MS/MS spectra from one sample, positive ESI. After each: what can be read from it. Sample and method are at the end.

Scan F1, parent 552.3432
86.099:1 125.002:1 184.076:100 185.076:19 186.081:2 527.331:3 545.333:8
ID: Ion formula C30H51NO6P+; adduct and structure open. Another ion of the same compound would help confirm this. (p = 0.94). Retention time: 2.7 min.

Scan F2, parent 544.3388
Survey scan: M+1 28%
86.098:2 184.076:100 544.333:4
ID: Ion formula C26H52NNaO7P+; adduct and structure open. Class: Glycerophospholipids. Another ion of the same compound would help confirm this. (p = 0.98). Retention time: 2.7 min.

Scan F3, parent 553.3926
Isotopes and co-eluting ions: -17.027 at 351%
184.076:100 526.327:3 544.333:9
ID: Ion formula C27H58N2O7P+; adduct and structure open. Another ion of the same compound would help confirm this. (p = 0.94). Retention time: 2.7 min.

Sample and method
Source: Haliotis discus hannai
Instrument: ABI Sciex 5600 TripleTOF
Acclimation: 30 °C for 62 days
Treatment: 31 °C acute heat for 3 hours
Method: positive ion mode, HILIC
Material: hepatopancreas
Run details: heat exposure: group H exposure to 31°C for 3hours; chromatography: HILIC; Acquity UPLC BEH Amide (100 x 2.1mm, 1.7µm)
Title: Metabolomics Adaptation of Juvenile Pacific Abalone Haliotis discus hannai to Heat Stress
